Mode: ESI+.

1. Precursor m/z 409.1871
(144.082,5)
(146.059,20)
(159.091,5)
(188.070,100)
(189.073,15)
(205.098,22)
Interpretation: Main product ions: 205.098 C11H13N2O2+, 188.070 C11H10NO2+, 159.091 C10H11N2+, 146.059 C9H8NO+. The ion is C22H25N4O4+. Class: Indoles and derivatives. It comes off at 58 s.
Structure candidates for C11H12N2O2 [2M+H]+, most likely first: 0.30 Tryptophan, NC(Cc1c[nH]c2ccccc12)C(=O)O; 0.70 not listed

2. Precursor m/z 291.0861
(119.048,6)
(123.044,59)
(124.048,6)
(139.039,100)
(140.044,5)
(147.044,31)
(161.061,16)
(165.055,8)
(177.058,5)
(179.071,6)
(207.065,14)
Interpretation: Main product ions: 139.039 C7H7O3+, 123.044 C7H7O2+. Level 2: epicatechin | C15H14O6 | [M+H]+ | Oc1cc(O)c2c(c1)OC(c1ccc(O)c(O)c1)C(O)C2 Could also be 3`,4,4`,5,7-Pentahydroxyflavan (Oc1cc(O)c2c(c1)OC(c1ccc(O)c(O)c1)CC2O). (Phenylpropanoids and polyketides > Flavonoids). It comes off at 52 s.

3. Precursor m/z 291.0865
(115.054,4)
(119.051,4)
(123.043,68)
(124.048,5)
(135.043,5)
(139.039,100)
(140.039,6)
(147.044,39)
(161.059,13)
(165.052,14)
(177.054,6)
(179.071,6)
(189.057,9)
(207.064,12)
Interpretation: Fragment formulas: 139.039 C7H7O3+, 123.043 C7H7O2+. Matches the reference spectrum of epicatechin. Formula C15H14O6, ion [M+H]+, structure Oc1cc(O)c2c(c1)OC(c1ccc(O)c(O)c1)C(O)C2. Alternative with the same formula: 3`,4,4`,5,7-Pentahydroxyflavan (Oc1cc(O)c2c(c1)OC(c1ccc(O)c(O)c1)CC2O). Belongs to Phenylpropanoids and polyketides / Flavonoids. It comes off at 106 s.

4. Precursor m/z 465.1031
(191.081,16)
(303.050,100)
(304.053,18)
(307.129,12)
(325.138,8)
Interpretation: The ion is C21H21O12+. Class: Flavonoids. It comes off at 227 s.

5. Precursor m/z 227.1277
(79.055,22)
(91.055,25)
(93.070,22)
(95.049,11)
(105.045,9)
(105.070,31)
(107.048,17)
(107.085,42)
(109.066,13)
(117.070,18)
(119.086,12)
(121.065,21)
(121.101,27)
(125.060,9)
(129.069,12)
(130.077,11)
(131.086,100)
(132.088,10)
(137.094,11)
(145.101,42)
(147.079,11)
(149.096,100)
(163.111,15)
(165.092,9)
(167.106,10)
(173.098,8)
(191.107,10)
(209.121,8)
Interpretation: Fragments: 149.096 C10H13O+, 131.086 C10H11+, 107.085 C8H11+. 12-hydroxyjasmonic acid, C12H18O4, [M+H]+, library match (level 2). SMILES O=C(O)CC1CCC(=O)C1CC=CCCO. (Lipids and lipid-like molecules / Fatty Acyls). It comes off at 190 s.

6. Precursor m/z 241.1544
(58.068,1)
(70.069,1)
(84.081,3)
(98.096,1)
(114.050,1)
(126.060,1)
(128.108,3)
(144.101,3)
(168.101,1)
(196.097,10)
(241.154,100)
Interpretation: The ion is C12H21N2O3+. It comes off at 25 s.

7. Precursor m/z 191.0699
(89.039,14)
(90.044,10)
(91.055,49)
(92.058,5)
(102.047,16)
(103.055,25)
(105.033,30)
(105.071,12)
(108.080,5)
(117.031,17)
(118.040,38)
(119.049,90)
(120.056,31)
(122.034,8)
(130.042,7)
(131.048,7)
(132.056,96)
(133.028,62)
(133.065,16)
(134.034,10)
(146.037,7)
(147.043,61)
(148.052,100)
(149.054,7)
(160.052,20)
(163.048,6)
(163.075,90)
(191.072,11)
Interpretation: Fragments: 163.075 C10H11O2+, 119.049 C8H7O+. The ion is C11H11O3+. It comes off at 205 s.

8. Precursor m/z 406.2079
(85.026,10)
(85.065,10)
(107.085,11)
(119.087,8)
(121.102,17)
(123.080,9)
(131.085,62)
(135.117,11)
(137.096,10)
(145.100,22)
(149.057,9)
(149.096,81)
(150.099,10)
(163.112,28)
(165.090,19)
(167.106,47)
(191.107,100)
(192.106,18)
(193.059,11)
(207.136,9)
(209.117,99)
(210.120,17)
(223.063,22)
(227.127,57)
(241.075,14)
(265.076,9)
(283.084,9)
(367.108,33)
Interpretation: Fragments: 209.117 C12H17O3+, 191.107 C12H15O2+. The ion is C18H32NO9+. Class: Fatty Acyls. It comes off at 191 s.

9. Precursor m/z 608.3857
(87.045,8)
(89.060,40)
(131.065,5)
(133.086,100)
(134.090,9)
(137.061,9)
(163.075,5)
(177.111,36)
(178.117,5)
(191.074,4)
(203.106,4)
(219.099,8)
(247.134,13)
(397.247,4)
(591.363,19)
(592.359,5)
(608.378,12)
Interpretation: Fragment formulas: 247.134 C15H19O3+, 177.111 C8H17O4+, 133.086 C6H13O3+, 89.060 C4H9O2+. [M+NH4]+ of C26H54O14: HO-PEG13-OH, OCCOCCOCCOCCOCCOCCOCCOCCOCCOCCOCCOCCOCCO. Class: Organooxygen compounds. It comes off at 233 s.
Structure candidates for C26H54O14 [M+NH4]+, most likely first: 0.91 HO-PEG13-OH, OCCOCCOCCOCCOCCOCCOCCOCCOCCOCCOCCOCCOCCO; 0.09 not listed

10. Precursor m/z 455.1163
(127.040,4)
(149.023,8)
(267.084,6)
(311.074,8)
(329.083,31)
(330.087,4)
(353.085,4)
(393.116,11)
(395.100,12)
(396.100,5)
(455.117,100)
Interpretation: Level 2: Licoagroside B | C18H24O12 | [M+Na]+ | Cc1occc(=O)c1OC1OC(COC(=O)CC(C)(O)CC(=O)O)C(O)C(O)C1O No standard was run, so an isomer is possible. Compound class: Saccharolipids. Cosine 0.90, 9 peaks. It comes off at 184 s.

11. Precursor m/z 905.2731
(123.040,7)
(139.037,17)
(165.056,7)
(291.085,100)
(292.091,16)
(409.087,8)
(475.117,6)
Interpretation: The ion is C42H49O22+. Class: Flavonoids. It comes off at 55 s.
Structure candidates for C21H24O11 [2M+H]+, most likely first: 0.30 Catechin 7-O-glucopyranoside, OCC1OC(Oc2cc(O)c3c(c2)OC(c2ccc(O)c(O)c2)C(O)C3)C(O)C(O)C1O; 0.18 Catechin-5-O-glucoside, OCC1OC(Oc2cc(O)cc3c2CC(O)C(c2ccc(O)c(O)c2)O3)C(O)C(O)C1O; 0.52 not listed

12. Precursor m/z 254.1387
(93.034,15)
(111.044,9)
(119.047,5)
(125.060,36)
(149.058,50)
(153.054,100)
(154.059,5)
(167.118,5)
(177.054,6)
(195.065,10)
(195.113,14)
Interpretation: Peaks explained: 195.065 C10H11O4+, 177.054 C10H9O3+, 153.054 C8H9O3+, 125.060 C7H9O2+, 111.044 C6H7O2+, 93.034 C6H5O+. The ion is C13H20NO4+. It comes off at 29 s.

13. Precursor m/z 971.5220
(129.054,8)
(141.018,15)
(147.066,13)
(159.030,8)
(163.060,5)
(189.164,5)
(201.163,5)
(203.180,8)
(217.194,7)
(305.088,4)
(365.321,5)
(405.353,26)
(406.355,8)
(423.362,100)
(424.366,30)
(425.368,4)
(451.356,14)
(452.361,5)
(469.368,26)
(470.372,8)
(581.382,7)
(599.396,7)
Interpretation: Fragment formulas: 469.368 C31H49O3+, 423.362 C30H47O+, 405.353 C30H45+, 141.018 C6H5O4+. C49H79O19+; most likely C49H78O19 as [M+H]+. No structure assigned. It comes off at 386 s.

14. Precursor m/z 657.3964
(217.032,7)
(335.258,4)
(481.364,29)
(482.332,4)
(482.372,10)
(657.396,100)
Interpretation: Peaks explained: 481.364 C30H50NaO3+, 217.032 C6H10NaO7+. C36H58NaO9+; most likely C36H58O9 as [M+Na]+. No structure assigned. It comes off at 376 s.

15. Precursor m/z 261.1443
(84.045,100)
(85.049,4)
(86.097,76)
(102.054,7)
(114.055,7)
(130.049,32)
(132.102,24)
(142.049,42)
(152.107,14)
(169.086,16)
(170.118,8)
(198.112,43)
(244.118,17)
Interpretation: Diagnostic: 86.097 leucine/isoleucine immonium. Tentative: gamma-Glutamylleucine (C11H20N2O5, [M+H]+), CC(C)CC(NC(=O)CCC(N)C(=O)O)C(=O)O, or a close isomer. (Organic acids and derivatives > Carboxylic acids and derivatives). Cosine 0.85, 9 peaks. It comes off at 68 s.

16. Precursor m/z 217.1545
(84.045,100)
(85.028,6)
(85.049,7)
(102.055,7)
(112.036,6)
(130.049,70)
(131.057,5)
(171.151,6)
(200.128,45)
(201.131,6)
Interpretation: Peaks explained: 200.128 C10H18NO3+, 130.049 C5H8NO3+, 84.045 C4H6NO+. C10H21N2O3+; most likely C10H20N2O3 as [M+H]+. No structure assigned. Class: Carboxylic acids and derivatives. It comes off at 88 s.
Structure candidates for C10H20N2O3 [M+H]+, most likely first: 0.08 2-amino-5-oxo-5-(pentylamino)pentanoic acid, CCCCCNC(=O)CCC(N)C(=O)O; 0.04 pentyl (2S)-2,5-diamino-5-oxopentanoate, CCCCCOC(=O)C(N)CCC(N)=O; 0.04 5-amino-5-oxo-2-(pentan-2-ylamino)pentanoic acid, CCCC(C)NC(CCC(N)=O)C(=O)O; 0.84 not listed

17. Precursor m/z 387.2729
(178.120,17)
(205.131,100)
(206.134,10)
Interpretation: Main product ions: 205.131 C10H18N2NaO+, 178.120 C9H17NNaO+. The ion is C20H36N4NaO2+. It comes off at 245 s.

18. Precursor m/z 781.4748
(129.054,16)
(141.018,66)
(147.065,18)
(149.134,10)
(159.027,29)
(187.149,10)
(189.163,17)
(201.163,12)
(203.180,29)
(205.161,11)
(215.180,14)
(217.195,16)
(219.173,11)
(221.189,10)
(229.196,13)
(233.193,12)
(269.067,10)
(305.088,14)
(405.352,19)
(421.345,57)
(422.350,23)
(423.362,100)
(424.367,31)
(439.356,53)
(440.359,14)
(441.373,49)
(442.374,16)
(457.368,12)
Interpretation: Fragment formulas: 423.362 C30H47O+, 141.018 C6H5O4+. C42H69O13+; most likely C42H68O13 as [M+H]+. No structure assigned. Class: Prenol lipids. It comes off at 339 s.

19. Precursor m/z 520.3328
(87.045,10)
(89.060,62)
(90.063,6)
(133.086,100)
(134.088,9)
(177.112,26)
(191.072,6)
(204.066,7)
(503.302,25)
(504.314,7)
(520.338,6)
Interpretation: Assigned ions: 177.112 C8H17O4+, 133.086 C6H13O3+, 89.060 C4H9O2+. [M+NH4]+, C22H46O12, OCCOCCOCCOCCOCCOCCOCCOCCOCCOCCOCCO, undecaethylene glycol [level 2]. Class: Organic oxygen compounds / Organooxygen compounds. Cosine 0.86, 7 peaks. It comes off at 223 s.

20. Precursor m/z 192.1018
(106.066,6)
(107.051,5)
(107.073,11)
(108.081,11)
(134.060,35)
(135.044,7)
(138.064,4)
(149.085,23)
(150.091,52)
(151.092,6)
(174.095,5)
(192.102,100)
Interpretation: Peaks explained: 150.091 C9H12NO+, 134.060 C8H8NO+. The ion is C11H14NO2+. Class: Pyridines and derivatives. It comes off at 161 s.

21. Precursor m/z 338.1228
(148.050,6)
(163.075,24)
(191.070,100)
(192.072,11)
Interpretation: Assigned ions: 191.070 C11H11O3+, 163.075 C10H11O2+. The ion is C16H20NO7+. Class: Carboxylic acids and derivatives. It comes off at 231 s.

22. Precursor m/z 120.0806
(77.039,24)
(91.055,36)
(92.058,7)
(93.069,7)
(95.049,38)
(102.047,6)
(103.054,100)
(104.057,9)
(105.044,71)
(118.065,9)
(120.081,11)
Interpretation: The ion is C8H10N+. Possibly formed in the source. It comes off at 33 s.

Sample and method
Source given for the study: food metagenome
Instrument: maXis
Preparation in this study: Ethanol extraction of food samples; C18 reversed-phase UHPLC on a Bruker maXis Impact, positive-mode LC-MS/MS.
Food group: Cowpeas_dry_cooked_NS_as_to_fat_added_in_cooking
Material: black eyed peas
Method: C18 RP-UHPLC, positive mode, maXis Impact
Extract: ethanol
Project: GFOP - Food - Plate15 grain
